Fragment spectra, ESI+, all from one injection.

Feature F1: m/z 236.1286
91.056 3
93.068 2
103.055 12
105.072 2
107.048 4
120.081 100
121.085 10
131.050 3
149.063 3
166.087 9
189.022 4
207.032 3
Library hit: Phe-C4:0; C13H17NO3; [M+H]+; CCCC(=O)NC(Cc1ccccc1)C(=O)O. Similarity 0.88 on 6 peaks. tR 3.9 min.
Assigned peaks: 166.087 C9H12NO2+ (C4H6O lost); 131.050 C9H7O+; 120.081 C8H10N+ phenylalanine immonium; 103.055 C8H7+

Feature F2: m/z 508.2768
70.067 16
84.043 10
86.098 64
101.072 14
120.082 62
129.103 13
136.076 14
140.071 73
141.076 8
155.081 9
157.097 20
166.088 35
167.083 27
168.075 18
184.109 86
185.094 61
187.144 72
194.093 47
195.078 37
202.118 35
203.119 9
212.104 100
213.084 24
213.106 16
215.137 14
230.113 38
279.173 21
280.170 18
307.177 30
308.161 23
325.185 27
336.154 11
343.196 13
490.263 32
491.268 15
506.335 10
Ion C24H38N5O7+, likely [M+H]+ of C24H37N5O7; structure open. Class: Polypeptides. tR 3.3 min.
Chance of each structure for C24H37N5O7 [M+H]+: CC(C)CC(NC(=O)C(NC(=O)C(N)CCC(N)=O)C(C)O)C(=O)NC(Cc1ccccc1)C(=O)O (in silico) (18%); not listed (82%)
Assigned peaks: 336.154 C11H22N5O7+; 308.161 C15H22N3O4+; 279.173 C15H23N2O3+; 213.084 C4H13N4O6+; 212.104 C9H14N3O3+; 195.078 C9H11N2O3+; 194.093 C9H12N3O2+; 187.144 C9H19N2O2+; 185.094 C8H13N2O3+; 184.109 C8H14N3O2+; 167.083 C8H11N2O2+; 166.088 C9H12NO2+; 157.097 C7H13N2O2+; 140.071 C7H10NO2+; 136.076 C8H10NO+; 129.103 C6H13N2O+; 120.082 C8H10N+; 101.072 C4H9N2O+; 86.098 C5H12N+

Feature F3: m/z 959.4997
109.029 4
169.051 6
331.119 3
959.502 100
Ion C49H76NaO17+, likely [M+Na]+ of C49H76O17; structure open. Another ion of the same compound would help confirm this. tR 6.6 min.
Assigned peaks: 959.502 precursor; 331.119 C18H19O6+; 169.051 C8H9O4+; 109.029 C6H5O2+

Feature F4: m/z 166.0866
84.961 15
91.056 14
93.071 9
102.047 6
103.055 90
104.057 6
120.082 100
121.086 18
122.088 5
Composition C9H12NO2+; not identified further. Class: Carboxylic acids and derivatives. Possibly formed in the source. tR 3.0 min.
Assigned peaks: 120.082 C8H10N+ (CH2O2 lost); 103.055 C8H7+ (CH5NO2 lost); 93.071 C7H9+ (C2H3NO2 lost)

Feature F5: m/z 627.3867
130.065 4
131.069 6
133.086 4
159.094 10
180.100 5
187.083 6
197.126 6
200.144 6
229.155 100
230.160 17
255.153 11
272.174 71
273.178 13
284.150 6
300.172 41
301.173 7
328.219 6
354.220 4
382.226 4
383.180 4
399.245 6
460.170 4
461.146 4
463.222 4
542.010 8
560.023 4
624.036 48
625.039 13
Ion C33H51N6O6+, likely [M+H]+ of C33H50N6O6; structure open. Class: Polypeptides. tR 4.2 min.
Assigned peaks: 382.226 C21H28N5O2+; 354.220 C21H28N3O2+; 300.172 C17H22N3O2+; 284.150 C14H22NO5+; 200.144 C14H18N+; 197.126 C5H17N4O4+; 187.083 C6H11N4O3+; 130.065 C9H8N+

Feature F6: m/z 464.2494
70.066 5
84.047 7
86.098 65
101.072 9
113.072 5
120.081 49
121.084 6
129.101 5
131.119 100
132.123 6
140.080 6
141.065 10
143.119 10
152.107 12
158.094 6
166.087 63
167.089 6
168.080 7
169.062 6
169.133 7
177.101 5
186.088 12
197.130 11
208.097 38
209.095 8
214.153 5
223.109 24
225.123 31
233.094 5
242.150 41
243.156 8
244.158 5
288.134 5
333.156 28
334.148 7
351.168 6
Ion C22H34N5O6+, likely [M+H]+ of C22H33N5O6; structure open. Class: Polypeptides. tR 3.0 min.
Chance of each structure for C22H33N5O6 [M+H]+: CC(C)CC(N)C(=O)NC(CCC(N)=O)C(=O)NCC(=O)NC(Cc1ccccc1)C(=O)O (in silico) (19%); not listed (81%)
Assigned peaks: 351.168 C16H23N4O5+; 225.123 C9H15N5O2+•; 223.109 C11H15N2O3+; 208.097 C11H14NO3+; 197.130 C10H17N2O2+; 186.088 C7H12N3O3+; 169.062 C7H9N2O3+; 166.087 C9H12NO2+; 143.119 C7H15N2O+; 131.119 C6H15N2O+; 120.081 C8H10N+; 113.072 C5H9N2O+; 101.072 C4H9N2O+; 70.066 C4H8N+

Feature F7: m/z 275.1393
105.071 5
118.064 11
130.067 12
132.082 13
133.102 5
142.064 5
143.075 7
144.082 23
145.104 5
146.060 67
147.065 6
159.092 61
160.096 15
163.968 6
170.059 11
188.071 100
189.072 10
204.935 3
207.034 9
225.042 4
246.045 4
C15H18N2O3, seen as [M+H]+. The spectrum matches C4:0 N-Acyl Tryptophan, C(C)CC(=O)NC(Cc1c[nH]c2ccccc12)C(=O)O (MSI level 2). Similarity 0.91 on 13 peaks. tR 3.9 min.
Assigned peaks: 188.071 C11H10NO2+ (C4H9NO lost); 159.092 C10H11N2+ tryptophan immonium; 146.060 C9H8NO+; 144.082 C10H10N+; 132.082 C9H10N+

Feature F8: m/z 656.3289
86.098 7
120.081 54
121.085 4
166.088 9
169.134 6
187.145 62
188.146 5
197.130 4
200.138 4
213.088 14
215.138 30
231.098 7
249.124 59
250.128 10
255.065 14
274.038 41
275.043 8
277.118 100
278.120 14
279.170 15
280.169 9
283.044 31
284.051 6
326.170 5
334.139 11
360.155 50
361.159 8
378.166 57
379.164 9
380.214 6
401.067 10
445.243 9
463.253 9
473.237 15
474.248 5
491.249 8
Ion C33H46N5O9+, likely [M+H]+ of C33H45N5O9; structure open. Class: Carboxylic acids and derivatives. tR 3.9 min.
Chance of each structure for C33H45N5O9 [M+H]+: CCC(C)C(NC(=O)C(NC(=O)C(CCC(=O)O)NC(=O)C(N)Cc1ccccc1)C(C)O)C(=O)NC(Cc1ccccc1)C(=O)O (in silico) (12%); CC(C)CC(NC(=O)C(NC(=O)C(CCC(=O)O)NC(=O)C(N)Cc1ccccc1)C(C)O)C(=O)NC(Cc1ccccc1)C(=O)O (in silico) (7%); not listed (81%)
Assigned peaks: 491.249 C31H31N4O2+; 474.248 C21H36N3O9+; 473.237 C30H33O5+; 380.214 C14H30N5O7+; 378.166 C18H24N3O6+; 360.155 C15H24N2O8+•; 334.139 C13H22N2O8+•; 279.170 C13H21N5O2+•; 255.065 C13H9N3O3+•; 249.124 C13H17N2O3+; 231.098 C9H15N2O5+; 213.088 C9H13N2O4+; 197.130 C10H17N2O2+; 187.145 C9H19N2O2+; 169.134 C9H17N2O+; 166.088 C9H12NO2+; 120.081 C8H10N+; 86.098 C5H12N+

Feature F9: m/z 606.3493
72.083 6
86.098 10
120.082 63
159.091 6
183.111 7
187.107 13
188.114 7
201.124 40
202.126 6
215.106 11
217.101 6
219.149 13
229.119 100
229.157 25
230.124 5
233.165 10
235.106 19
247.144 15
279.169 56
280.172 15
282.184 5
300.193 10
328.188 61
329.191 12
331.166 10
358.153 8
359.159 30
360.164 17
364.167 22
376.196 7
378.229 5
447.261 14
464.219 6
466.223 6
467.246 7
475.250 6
Ion C30H48N5O8+, likely [M+H]+ of C30H47N5O8; structure open. Class: Polypeptides. tR 4.0 min.
Assigned peaks: 447.261 C23H35N4O5+; 378.229 C21H32NO5+; 360.164 C14H24N4O7+•; 331.166 C18H23N2O4+; 328.188 C15H26N3O5+; 300.193 C14H26N3O4+; 247.144 C12H17N5O+•; 233.165 C14H21N2O+; 229.157 C11H21N2O3+; 229.119 C10H17N2O4+; 219.149 C11H17N5+•; 217.101 C17H13+; 215.106 C12H13N3O+•; 201.124 C9H17N2O3+; 183.111 C4H15N4O4+; 120.082 C8H10N+

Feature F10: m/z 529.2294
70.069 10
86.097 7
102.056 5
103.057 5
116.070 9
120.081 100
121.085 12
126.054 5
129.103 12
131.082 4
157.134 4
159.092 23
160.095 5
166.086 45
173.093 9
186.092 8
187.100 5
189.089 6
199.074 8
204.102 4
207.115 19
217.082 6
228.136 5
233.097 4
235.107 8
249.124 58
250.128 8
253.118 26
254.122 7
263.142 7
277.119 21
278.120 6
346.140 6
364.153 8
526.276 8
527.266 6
Ion C26H33N4O8+, likely [M+H]+ of C26H32N4O8; structure open. Class: Polypeptides. tR 3.1 min.
Chance of each structure for C26H32N4O8 [M+H]+: NC(Cc1ccccc1)C(=O)NC(CCC(=O)O)C(=O)NC(CO)C(=O)NC(Cc1ccccc1)C(=O)O (in silico) (22%); not listed (78%)
Assigned peaks: 364.153 C17H22N3O6+; 346.140 C17H20N3O5+; 277.119 C14H17N2O4+; 249.124 C13H17N2O3+; 233.097 C17H13O+; 228.136 C10H18N3O3+; 189.089 C7H13N2O4+; 186.092 C12H12NO+; 173.093 C7H13N2O3+; 166.086 C9H12NO2+; 159.092 C10H11N2+; 157.134 C8H17N2O+; 131.082 C5H11N2O2+; 129.103 C6H13N2O+; 120.081 C8H10N+; 102.056 C4H8NO2+; 86.097 C5H12N+

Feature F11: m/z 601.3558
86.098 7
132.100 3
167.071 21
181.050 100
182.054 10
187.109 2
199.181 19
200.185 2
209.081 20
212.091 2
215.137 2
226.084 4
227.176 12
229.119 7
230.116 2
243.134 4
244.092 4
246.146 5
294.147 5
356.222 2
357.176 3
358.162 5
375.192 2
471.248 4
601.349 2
Ion C27H49N6O9+, likely [M+H]+ of C27H48N6O9; structure open. tR 3.3 min.
Assigned peaks: 358.162 C15H24N3O7+; 294.147 C14H20N3O4+; 246.146 C10H20N3O4+; 229.119 C10H17N2O4+; 227.176 C12H23N2O2+; 209.081 C11H13O4+; 199.181 C11H23N2O+; 181.050 C9H9O4+; 167.071 C9H11O3+

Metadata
Sample origin: Acinonyx jubatus
MS platform: maXis
Material: feces
Health: healthy
Treatment: Special Beef diet
Study: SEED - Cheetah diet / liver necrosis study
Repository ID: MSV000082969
